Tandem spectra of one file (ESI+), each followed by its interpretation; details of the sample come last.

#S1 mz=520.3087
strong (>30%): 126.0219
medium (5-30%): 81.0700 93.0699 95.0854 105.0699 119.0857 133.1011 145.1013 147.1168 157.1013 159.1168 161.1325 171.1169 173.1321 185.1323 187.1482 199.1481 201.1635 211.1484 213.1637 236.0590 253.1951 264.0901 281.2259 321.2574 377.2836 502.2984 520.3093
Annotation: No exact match. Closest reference: (((7a,12b)-7,12-dihydroxy-24-oxocholan-24-yl)amino)ethanesulfonic acid, CC(CCC(=O)NCCS(=O)(=O)O)C1CCC2C3C(O)CC4CCCCC4(C)C3CC(O)C12C ([M+H-2H2O]+ 464.2829), shifted by +56.0262 (+C3H4O). Ion formula C29H46NO5S+. The formula is firmer than the structure. Retention time: 4.0 min.
Peak assignments: 520.3093: C29H46NO5S+ precursor; 377.2836: C27H37O+; 321.2574: C24H33+; 264.0901: C10H18NO5S+; 213.1637: C16H21+; 211.1484: C16H19+; 201.1635: C15H21+; 199.1481: C15H19+; 187.1482: C14H19+; 185.1323: C14H17+; 173.1321: C13H17+; 171.1169: C13H15+; 161.1325: C12H17+; 159.1168: C12H15+; 157.1013: C12H13+; 147.1168: C11H15+; 145.1013: C11H13+; 133.1011: C10H13+; 126.0219: C2H8NO3S+; 119.0857: C9H11+; 105.0699: C8H9+; 95.0854: C7H11+; 93.0699: C7H9+; 81.0700: C6H9+

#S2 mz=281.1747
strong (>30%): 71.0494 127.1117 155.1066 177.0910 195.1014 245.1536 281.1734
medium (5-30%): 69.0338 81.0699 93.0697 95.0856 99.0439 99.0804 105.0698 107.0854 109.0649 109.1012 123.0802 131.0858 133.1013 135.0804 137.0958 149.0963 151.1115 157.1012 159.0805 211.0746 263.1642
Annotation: Ion formula C16H25O4+; adduct and structure open. Retention time: 4.0 min.
Peak assignments: 281.1734: C16H25O4+ precursor; 263.1642: C16H23O3+; 245.1536: C16H21O2+; 195.1014: C11H15O3+; 177.0910: C11H13O2+; 155.1066: C9H15O2+; 151.1115: C10H15O+; 149.0963: C10H13O+; 137.0958: C9H13O+; 135.0804: C9H11O+; 133.1013: C10H13+; 131.0858: C10H11+; 127.1117: C8H15O+; 123.0802: C8H11O+; 109.1012: C8H13+; 109.0649: C7H9O+; 107.0854: C8H11+; 105.0698: C8H9+; 99.0804: C6H11O+; 99.0439: C5H7O2+; 95.0856: C7H11+; 93.0697: C7H9+; 81.0699: C6H9+; 71.0494: C4H7O+; 69.0338: C4H5O+

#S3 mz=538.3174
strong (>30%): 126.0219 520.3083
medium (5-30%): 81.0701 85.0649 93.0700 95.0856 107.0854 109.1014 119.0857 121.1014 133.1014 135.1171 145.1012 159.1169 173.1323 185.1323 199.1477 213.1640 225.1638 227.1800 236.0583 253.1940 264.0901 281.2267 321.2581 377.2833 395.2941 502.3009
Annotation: Ion formula C29H48NO6S+; adduct and structure open. Retention time: 4.1 min.
Peak assignments: 520.3083: C29H46NO5S+; 395.2941: C27H39O2+; 377.2833: C27H37O+; 321.2581: C24H33+; 281.2267: C21H29+; 264.0901: C10H18NO5S+; 236.0583: C8H14NO5S+; 227.1800: C17H23+; 225.1638: C17H21+; 213.1640: C16H21+; 199.1477: C15H19+; 185.1323: C14H17+; 173.1323: C13H17+; 159.1169: C12H15+; 145.1012: C11H13+; 135.1171: C10H15+; 133.1014: C10H13+; 126.0219: C2H8NO3S+; 121.1014: C9H13+; 119.0857: C9H11+; 109.1014: C8H13+; 107.0854: C8H11+; 95.0856: C7H11+; 93.0700: C7H9+; 85.0649: C5H9O+; 81.0701: C6H9+

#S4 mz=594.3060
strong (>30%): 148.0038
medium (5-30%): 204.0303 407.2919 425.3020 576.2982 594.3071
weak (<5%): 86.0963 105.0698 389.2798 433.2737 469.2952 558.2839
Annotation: Ion C29H49NNaO8S+, likely [M+Na]+ of C29H49NO8S; structure open. Likely class: Steroids and steroid derivatives. Retention time: 4.1 min.
Peak assignments: 594.3071: C29H49NNaO8S+ precursor; 576.2982: C29H47NNaO7S+; 469.2952: C24H46NaO5S+; 433.2737: C24H42NaO3S+; 425.3020: C26H42NaO3+; 407.2919: C26H40NaO2+; 204.0303: C5H11NNaO4S+

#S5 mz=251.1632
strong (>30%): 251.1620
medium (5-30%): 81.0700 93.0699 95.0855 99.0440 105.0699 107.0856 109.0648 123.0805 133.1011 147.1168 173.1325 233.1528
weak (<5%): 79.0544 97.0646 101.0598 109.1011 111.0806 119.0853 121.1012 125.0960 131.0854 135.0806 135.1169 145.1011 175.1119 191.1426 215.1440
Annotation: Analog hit: Dihydroartemisinin | CC1CCC2C(C)C(O)OC3OC4(C)CCC1C32OO4 | [M+H-2H2O]+ | delta +2.0157 | +H2. That gives C15H23O3+. The link is tentative. Retention time: 4.1 min.
Peak assignments: 251.1620: C15H23O3+ precursor; 233.1528: C15H21O2+; 215.1440: C15H19O+; 191.1426: C13H19O+; 175.1119: C12H15O+; 173.1325: C13H17+; 147.1168: C11H15+; 145.1011: C11H13+; 135.1169: C10H15+; 135.0806: C9H11O+; 133.1011: C10H13+; 131.0854: C10H11+; 125.0960: C8H13O+; 123.0805: C8H11O+; 121.1012: C9H13+; 119.0853: C9H11+; 111.0806: C7H11O+; 109.1011: C8H13+; 109.0648: C7H9O+; 107.0856: C8H11+; 105.0699: C8H9+; 97.0646: C6H9O+; 95.0855: C7H11+; 93.0699: C7H9+; 81.0700: C6H9+; 79.0544: C6H7+

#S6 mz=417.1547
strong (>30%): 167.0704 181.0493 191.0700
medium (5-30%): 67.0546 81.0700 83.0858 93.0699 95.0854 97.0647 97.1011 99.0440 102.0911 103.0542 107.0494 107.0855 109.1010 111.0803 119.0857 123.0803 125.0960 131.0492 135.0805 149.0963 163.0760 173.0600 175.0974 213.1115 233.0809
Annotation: Ion formula C22H25O8+; adduct and structure open. Retention time: 4.1 min.
Peak assignments: 233.0809: C13H13O4+; 213.1115: C11H17O4+; 191.0700: C11H11O3+; 181.0493: C9H9O4+; 175.0974: C8H15O4+; 173.0600: C11H9O2+; 167.0704: C9H11O3+; 163.0760: C10H11O2+; 149.0963: C10H13O+; 135.0805: C9H11O+; 131.0492: C9H7O+; 125.0960: C8H13O+; 123.0803: C8H11O+; 119.0857: C9H11+; 111.0803: C7H11O+; 109.1010: C8H13+; 107.0855: C8H11+; 107.0494: C7H7O+; 103.0542: C8H7+; 99.0440: C5H7O2+; 97.1011: C7H13+; 97.0647: C6H9O+; 95.0854: C7H11+; 93.0699: C7H9+; 83.0858: C6H11+; 81.0700: C6H9+; 67.0546: C5H7+

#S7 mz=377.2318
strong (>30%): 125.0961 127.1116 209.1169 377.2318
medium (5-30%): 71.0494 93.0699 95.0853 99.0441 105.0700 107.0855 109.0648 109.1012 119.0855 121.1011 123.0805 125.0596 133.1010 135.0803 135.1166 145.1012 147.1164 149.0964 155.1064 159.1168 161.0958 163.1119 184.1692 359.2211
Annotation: Ion formula probably C22H33O5+. Retention time: 4.1 min.
Peak assignments: 377.2318: C22H33O5+ precursor; 359.2211: C22H31O4+; 209.1169: C12H17O3+; 163.1119: C11H15O+; 161.0958: C11H13O+; 159.1168: C12H15+; 155.1064: C9H15O2+; 149.0964: C10H13O+; 147.1164: C11H15+; 145.1012: C11H13+; 135.1166: C10H15+; 135.0803: C9H11O+; 133.1010: C10H13+; 127.1116: C8H15O+; 125.0961: C8H13O+; 125.0596: C7H9O2+; 123.0805: C8H11O+; 121.1011: C9H13+; 119.0855: C9H11+; 109.1012: C8H13+; 109.0648: C7H9O+; 107.0855: C8H11+; 105.0700: C8H9+; 99.0441: C5H7O2+; 95.0853: C7H11+; 93.0699: C7H9+; 71.0494: C4H7O+

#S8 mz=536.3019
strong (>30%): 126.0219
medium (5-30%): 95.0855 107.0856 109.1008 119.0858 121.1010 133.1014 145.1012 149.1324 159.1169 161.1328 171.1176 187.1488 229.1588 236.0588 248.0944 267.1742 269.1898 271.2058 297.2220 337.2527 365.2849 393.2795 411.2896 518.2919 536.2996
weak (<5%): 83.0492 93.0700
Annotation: Level 3: related to the [M+H-2H2O]+ ion of taurohyocholic acid, CC(CCC(=O)NCCS(=O)(=O)O)C1CCC2C3C(O)C(O)C4CC(O)CCC4(C)C3CCC12C, with +C3H4O (+56.0262 Da). Ion formula C29H46NO6S+. The formula is firmer than the structure. Retention time: 4.1 min.
Peak assignments: 536.2996: C29H46NO6S+ precursor; 518.2919: C29H44NO5S+; 411.2896: C27H39O3+; 393.2795: C27H37O2+; 365.2849: C26H37O+; 337.2527: C24H33O+; 271.2058: C19H27O+; 269.1898: C19H25O+; 229.1588: C16H21O+; 187.1488: C14H19+; 171.1176: C13H15+; 161.1328: C12H17+; 159.1169: C12H15+; 149.1324: C11H17+; 145.1012: C11H13+; 133.1014: C10H13+; 126.0219: C2H8NO3S+; 121.1010: C9H13+; 119.0858: C9H11+; 109.1008: C8H13+; 107.0856: C8H11+; 95.0855: C7H11+; 93.0700: C7H9+

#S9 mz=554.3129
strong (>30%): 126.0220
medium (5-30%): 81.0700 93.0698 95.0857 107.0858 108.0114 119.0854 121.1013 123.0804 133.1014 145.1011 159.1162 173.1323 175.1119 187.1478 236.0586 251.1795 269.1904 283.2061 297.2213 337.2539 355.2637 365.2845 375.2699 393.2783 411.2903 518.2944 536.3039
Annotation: Level 4: C29H48NO7S+. Retention time: 4.1 min.
Peak assignments: 536.3039: C29H46NO6S+; 518.2944: C29H44NO5S+; 411.2903: C27H39O3+; 393.2783: C27H37O2+; 365.2845: C26H37O+; 355.2637: C24H35O2+; 297.2213: C21H29O+; 283.2061: C20H27O+; 269.1904: C19H25O+; 251.1795: C19H23+; 236.0586: C8H14NO5S+; 187.1478: C14H19+; 175.1119: C12H15O+; 173.1323: C13H17+; 159.1162: C12H15+; 145.1011: C11H13+; 133.1014: C10H13+; 126.0220: C2H8NO3S+; 123.0804: C8H11O+; 121.1013: C9H13+; 119.0854: C9H11+; 108.0114: C2H6NO2S+; 107.0858: C8H11+; 95.0857: C7H11+; 93.0698: C7H9+; 81.0700: C6H9+

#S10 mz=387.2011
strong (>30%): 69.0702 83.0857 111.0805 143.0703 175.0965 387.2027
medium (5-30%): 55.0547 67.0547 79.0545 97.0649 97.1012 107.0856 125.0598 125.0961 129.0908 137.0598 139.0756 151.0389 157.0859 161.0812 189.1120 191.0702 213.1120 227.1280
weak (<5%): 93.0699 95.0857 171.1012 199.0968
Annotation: Ion formula probably C19H31O8+. Retention time: 4.1 min.
Peak assignments: 387.2027: C19H31O8+ precursor; 227.1280: C12H19O4+; 213.1120: C11H17O4+; 199.0968: C10H15O4+; 191.0702: C11H11O3+; 189.1120: C9H17O4+; 175.0965: C8H15O4+; 171.1012: C9H15O3+; 161.0812: C7H13O4+; 157.0859: C8H13O3+; 151.0389: C8H7O3+; 143.0703: C7H11O3+; 139.0756: C8H11O2+; 137.0598: C8H9O2+; 129.0908: C7H13O2+; 125.0961: C8H13O+; 125.0598: C7H9O2+; 111.0805: C7H11O+; 107.0856: C8H11+; 97.1012: C7H13+; 97.0649: C6H9O+; 95.0857: C7H11+; 93.0699: C7H9+; 83.0857: C6H11+; 79.0545: C6H7+; 69.0702: C5H9+; 67.0547: C5H7+; 55.0547: C4H7+

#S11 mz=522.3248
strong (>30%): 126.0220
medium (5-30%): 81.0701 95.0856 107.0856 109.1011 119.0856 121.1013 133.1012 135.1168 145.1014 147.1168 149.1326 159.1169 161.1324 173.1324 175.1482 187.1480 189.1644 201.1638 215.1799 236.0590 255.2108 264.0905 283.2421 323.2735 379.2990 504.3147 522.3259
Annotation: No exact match. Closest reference: (((7b)-7-hydroxy-24-oxocholan-24-yl)amino)ethanesulfonic acid, CC(CCC(=O)NCCS(=O)(=O)O)C1CCC2C3C(O)CC4CCCCC4(C)C3CCC12C ([M+H-H2O]+ 466.2986), shifted by +56.0262 (+C3H4O). That gives C29H48NO5S+. The link is tentative. Retention time: 4.2 min.
Peak assignments: 522.3259: C29H48NO5S+ precursor; 379.2990: C27H39O+; 323.2735: C24H35+; 264.0905: C10H18NO5S+; 215.1799: C16H23+; 201.1638: C15H21+; 189.1644: C14H21+; 187.1480: C14H19+; 175.1482: C13H19+; 173.1324: C13H17+; 161.1324: C12H17+; 159.1169: C12H15+; 149.1326: C11H17+; 147.1168: C11H15+; 145.1014: C11H13+; 135.1168: C10H15+; 133.1012: C10H13+; 126.0220: C2H8NO3S+; 121.1013: C9H13+; 119.0856: C9H11+; 109.1011: C8H13+; 107.0856: C8H11+; 95.0856: C7H11+; 81.0701: C6H9+

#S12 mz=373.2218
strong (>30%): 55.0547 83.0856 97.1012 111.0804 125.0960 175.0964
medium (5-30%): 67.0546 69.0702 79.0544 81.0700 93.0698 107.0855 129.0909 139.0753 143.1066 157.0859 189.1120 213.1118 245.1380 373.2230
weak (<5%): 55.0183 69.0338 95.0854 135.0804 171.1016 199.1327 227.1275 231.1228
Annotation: Ion formula probably C19H33O7+. Retention time: 4.2 min.
Peak assignments: 373.2230: C19H33O7+ precursor; 245.1380: C12H21O5+; 213.1118: C11H17O4+; 189.1120: C9H17O4+; 175.0964: C8H15O4+; 157.0859: C8H13O3+; 143.1066: C8H15O2+; 139.0753: C8H11O2+; 129.0909: C7H13O2+; 125.0960: C8H13O+; 111.0804: C7H11O+; 107.0855: C8H11+; 97.1012: C7H13+; 93.0698: C7H9+; 83.0856: C6H11+; 81.0700: C6H9+; 79.0544: C6H7+; 69.0702: C5H9+; 67.0546: C5H7+; 55.0547: C4H7+

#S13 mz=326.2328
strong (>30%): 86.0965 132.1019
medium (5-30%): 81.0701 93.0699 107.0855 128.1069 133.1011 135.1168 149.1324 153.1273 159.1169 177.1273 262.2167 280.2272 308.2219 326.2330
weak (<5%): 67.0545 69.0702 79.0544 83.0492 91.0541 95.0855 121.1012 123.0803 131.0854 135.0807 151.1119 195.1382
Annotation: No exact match. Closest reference: JA-L-Ile, CCC=CCC1C(=O)CCC1CC(=O)NC(C(=O)O)C(C)CC ([M+H]+ 324.2169), shifted by +2.0157 (+H2). So [M+H]+ of C18H31NO4. The formula is firmer than the structure. Retention time: 4.2 min.
Peak assignments: 326.2330: C18H32NO4+ precursor; 308.2219: C18H30NO3+; 280.2272: C17H30NO2+; 262.2167: C17H28NO+; 195.1382: C12H19O2+; 177.1273: C12H17O+; 153.1273: C10H17O+; 151.1119: C10H15O+; 149.1324: C11H17+; 135.1168: C10H15+; 133.1011: C10H13+; 132.1019: C6H14NO2+; 131.0854: C10H11+; 128.1069: C7H14NO+; 123.0803: C8H11O+; 121.1012: C9H13+; 107.0855: C8H11+; 95.0855: C7H11+; 93.0699: C7H9+; 91.0541: C7H7+; 86.0965: C5H12N+; 83.0492: C5H7O+; 81.0701: C6H9+; 79.0544: C6H7+; 69.0702: C5H9+; 67.0545: C5H7+

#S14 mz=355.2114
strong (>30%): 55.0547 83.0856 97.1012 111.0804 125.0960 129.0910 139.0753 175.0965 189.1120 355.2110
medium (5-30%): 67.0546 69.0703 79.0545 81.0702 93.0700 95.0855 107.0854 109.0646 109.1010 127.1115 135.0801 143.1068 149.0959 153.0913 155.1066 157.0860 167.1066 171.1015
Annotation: Ion formula probably C19H31O6+. Retention time: 4.2 min.
Peak assignments: 355.2110: C19H31O6+ precursor; 189.1120: C9H17O4+; 175.0965: C8H15O4+; 171.1015: C9H15O3+; 167.1066: C10H15O2+; 157.0860: C8H13O3+; 155.1066: C9H15O2+; 153.0913: C9H13O2+; 149.0959: C10H13O+; 143.1068: C8H15O2+; 139.0753: C8H11O2+; 135.0801: C9H11O+; 129.0910: C7H13O2+; 127.1115: C8H15O+; 125.0960: C8H13O+; 111.0804: C7H11O+; 109.1010: C8H13+; 109.0646: C7H9O+; 107.0854: C8H11+; 97.1012: C7H13+; 95.0855: C7H11+; 93.0700: C7H9+; 83.0856: C6H11+; 81.0702: C6H9+; 79.0545: C6H7+; 69.0703: C5H9+; 67.0546: C5H7+; 55.0547: C4H7+

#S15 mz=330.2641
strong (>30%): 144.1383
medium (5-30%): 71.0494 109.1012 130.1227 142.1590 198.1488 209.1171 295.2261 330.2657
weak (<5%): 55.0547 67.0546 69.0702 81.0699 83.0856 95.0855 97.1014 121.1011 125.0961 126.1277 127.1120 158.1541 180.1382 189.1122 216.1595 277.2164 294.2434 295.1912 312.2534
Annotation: Ion formula C18H36NO4+; adduct and structure open. Retention time: 4.2 min.
Peak assignments: 330.2657: C18H36NO4+ precursor; 312.2534: C18H34NO3+; 295.2261: C18H31O3+; 216.1595: C11H22NO3+; 198.1488: C11H20NO2+; 144.1383: C8H18NO+; 142.1590: C9H20N+; 130.1227: C7H16NO+; 109.1012: C8H13+; 71.0494: C4H7O+; 67.0546: C5H7+

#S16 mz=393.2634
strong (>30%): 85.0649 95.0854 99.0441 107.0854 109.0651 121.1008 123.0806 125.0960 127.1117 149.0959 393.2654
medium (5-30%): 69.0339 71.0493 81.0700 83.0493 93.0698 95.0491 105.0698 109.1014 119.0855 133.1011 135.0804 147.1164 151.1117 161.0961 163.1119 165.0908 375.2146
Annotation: Ion formula C23H37O5+; adduct and structure open. This ion alone may not settle the call. Retention time: 4.2 min.
Peak assignments: 393.2654: C23H37O5+ precursor; 165.0908: C10H13O2+; 163.1119: C11H15O+; 161.0961: C11H13O+; 151.1117: C10H15O+; 149.0959: C10H13O+; 147.1164: C11H15+; 135.0804: C9H11O+; 133.1011: C10H13+; 127.1117: C8H15O+; 125.0960: C8H13O+; 123.0806: C8H11O+; 121.1008: C9H13+; 119.0855: C9H11+; 109.1014: C8H13+; 109.0651: C7H9O+; 107.0854: C8H11+; 105.0698: C8H9+; 99.0441: C5H7O2+; 95.0854: C7H11+; 95.0491: C6H7O+; 93.0698: C7H9+; 85.0649: C5H9O+; 83.0493: C5H7O+; 81.0700: C6H9+; 71.0493: C4H7O+; 69.0339: C4H5O+

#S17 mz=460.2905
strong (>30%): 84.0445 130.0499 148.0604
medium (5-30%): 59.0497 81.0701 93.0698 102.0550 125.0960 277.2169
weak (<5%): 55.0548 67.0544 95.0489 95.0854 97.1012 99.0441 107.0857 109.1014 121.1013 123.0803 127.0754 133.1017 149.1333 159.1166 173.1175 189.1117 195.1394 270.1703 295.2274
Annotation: Ion C23H42NO8+, likely [M+H]+ of C23H41NO8; structure open. Likely class: Carboxylic acids and derivatives. Retention time: 4.2 min.
Peak assignments: 295.2274: C18H31O3+; 277.2169: C18H29O2+; 270.1703: C14H24NO4+; 148.0604: C5H10NO4+; 130.0499: C5H8NO3+; 125.0960: C8H13O+; 123.0803: C8H11O+; 121.1013: C9H13+; 107.0857: C8H11+; 102.0550: C4H8NO2+; 99.0441: C5H7O2+; 97.1012: C7H13+; 95.0854: C7H11+; 93.0698: C7H9+; 84.0445: C4H6NO+; 81.0701: C6H9+; 59.0497: C3H7O+

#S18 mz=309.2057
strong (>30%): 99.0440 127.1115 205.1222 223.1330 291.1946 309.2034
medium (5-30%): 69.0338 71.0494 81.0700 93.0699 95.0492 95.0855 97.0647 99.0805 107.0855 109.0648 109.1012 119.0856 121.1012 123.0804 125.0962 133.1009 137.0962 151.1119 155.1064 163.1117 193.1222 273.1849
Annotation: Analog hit: FA 18:3;O2 | [M+H-H2O]+ | delta +15.9949 | +O. That gives C18H29O4+. The scaffold is a hypothesis. Retention time: 4.2 min.
Peak assignments: 309.2034: C18H29O4+ precursor; 291.1946: C18H27O3+; 223.1330: C13H19O3+; 205.1222: C13H17O2+; 193.1222: C12H17O2+; 163.1117: C11H15O+; 151.1119: C10H15O+; 137.0962: C9H13O+; 133.1009: C10H13+; 125.0962: C8H13O+; 123.0804: C8H11O+; 121.1012: C9H13+; 119.0856: C9H11+; 109.1012: C8H13+; 109.0648: C7H9O+; 107.0855: C8H11+; 99.0805: C6H11O+; 99.0440: C5H7O2+; 97.0647: C6H9O+; 95.0855: C7H11+; 95.0492: C6H7O+; 93.0699: C7H9+; 81.0700: C6H9+; 71.0494: C4H7O+

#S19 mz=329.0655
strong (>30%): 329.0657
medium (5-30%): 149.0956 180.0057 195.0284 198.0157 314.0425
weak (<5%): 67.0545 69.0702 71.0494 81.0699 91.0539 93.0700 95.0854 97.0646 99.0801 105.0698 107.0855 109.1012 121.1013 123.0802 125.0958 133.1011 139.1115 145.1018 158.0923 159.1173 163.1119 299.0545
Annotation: Formula C17H12O7 ([M+H]+), rings plus double bonds: 12. No structure assigned. Retention time: 4.2 min.
Peak assignments: 329.0657: C17H13O7+ precursor; 314.0425: C16H10O7+•; 299.0545: C16H11O6+; 198.0157: C8H6O6+•; 195.0284: C9H7O5+; 91.0539: C7H7+; 67.0545: C5H7+

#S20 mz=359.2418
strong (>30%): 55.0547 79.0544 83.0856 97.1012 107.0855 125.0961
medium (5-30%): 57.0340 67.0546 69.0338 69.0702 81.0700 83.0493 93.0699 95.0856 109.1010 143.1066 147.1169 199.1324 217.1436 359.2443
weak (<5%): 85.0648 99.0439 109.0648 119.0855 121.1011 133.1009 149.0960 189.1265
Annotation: Ion formula C19H35O6+; adduct and structure open. This ion alone may not settle the call. Retention time: 4.2 min.
Peak assignments: 359.2443: C19H35O6+ precursor; 217.1436: C11H21O4+; 199.1324: C11H19O3+; 189.1265: C13H17O+; 149.0960: C10H13O+; 147.1169: C11H15+; 143.1066: C8H15O2+; 133.1009: C10H13+; 125.0961: C8H13O+; 121.1011: C9H13+; 119.0855: C9H11+; 109.1010: C8H13+; 109.0648: C7H9O+; 107.0855: C8H11+; 99.0439: C5H7O2+; 97.1012: C7H13+; 95.0856: C7H11+; 93.0699: C7H9+; 85.0648: C5H9O+; 83.0856: C6H11+; 83.0493: C5H7O+; 81.0700: C6H9+; 79.0544: C6H7+; 69.0702: C5H9+; 69.0338: C4H5O+; 67.0546: C5H7+; 57.0340: C3H5O+; 55.0547: C4H7+

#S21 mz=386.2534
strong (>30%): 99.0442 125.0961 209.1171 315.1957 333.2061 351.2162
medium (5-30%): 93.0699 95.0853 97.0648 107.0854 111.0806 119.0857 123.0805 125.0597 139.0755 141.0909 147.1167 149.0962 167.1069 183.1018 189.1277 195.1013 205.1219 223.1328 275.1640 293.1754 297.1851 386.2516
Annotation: Ion formula probably C20H36NO6+. Retention time: 4.3 min.
Peak assignments: 386.2516: C20H36NO6+ precursor; 351.2162: C20H31O5+; 333.2061: C20H29O4+; 315.1957: C20H27O3+; 297.1851: C20H25O2+; 293.1754: C17H25O4+; 275.1640: C17H23O3+; 223.1328: C13H19O3+; 209.1171: C12H17O3+; 205.1219: C13H17O2+; 195.1013: C11H15O3+; 189.1277: C13H17O+; 183.1018: C10H15O3+; 167.1069: C10H15O2+; 149.0962: C10H13O+; 147.1167: C11H15+; 141.0909: C8H13O2+; 139.0755: C8H11O2+; 125.0961: C8H13O+; 125.0597: C7H9O2+; 123.0805: C8H11O+; 119.0857: C9H11+; 111.0806: C7H11O+; 107.0854: C8H11+; 99.0442: C5H7O2+; 97.0648: C6H9O+; 95.0853: C7H11+; 93.0699: C7H9+

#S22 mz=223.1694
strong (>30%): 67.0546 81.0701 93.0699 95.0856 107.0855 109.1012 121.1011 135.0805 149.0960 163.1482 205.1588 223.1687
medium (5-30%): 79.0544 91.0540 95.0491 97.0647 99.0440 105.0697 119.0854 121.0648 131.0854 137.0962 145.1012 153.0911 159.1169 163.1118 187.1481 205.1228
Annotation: Ion formula C14H23O2+; adduct and structure open. Retention time: 4.3 min.
Peak assignments: 223.1687: C14H23O2+ precursor; 205.1588: C14H21O+; 187.1481: C14H19+; 163.1482: C12H19+; 163.1118: C11H15O+; 159.1169: C12H15+; 153.0911: C9H13O2+; 149.0960: C10H13O+; 145.1012: C11H13+; 137.0962: C9H13O+; 135.0805: C9H11O+; 121.1011: C9H13+; 121.0648: C8H9O+; 119.0854: C9H11+; 109.1012: C8H13+; 107.0855: C8H11+; 105.0697: C8H9+; 99.0440: C5H7O2+; 97.0647: C6H9O+; 95.0856: C7H11+; 95.0491: C6H7O+; 93.0699: C7H9+; 91.0540: C7H7+; 81.0701: C6H9+; 79.0544: C6H7+; 67.0546: C5H7+

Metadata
Source given for the study: environmental samples
Instrument: Q Exactive
Preparation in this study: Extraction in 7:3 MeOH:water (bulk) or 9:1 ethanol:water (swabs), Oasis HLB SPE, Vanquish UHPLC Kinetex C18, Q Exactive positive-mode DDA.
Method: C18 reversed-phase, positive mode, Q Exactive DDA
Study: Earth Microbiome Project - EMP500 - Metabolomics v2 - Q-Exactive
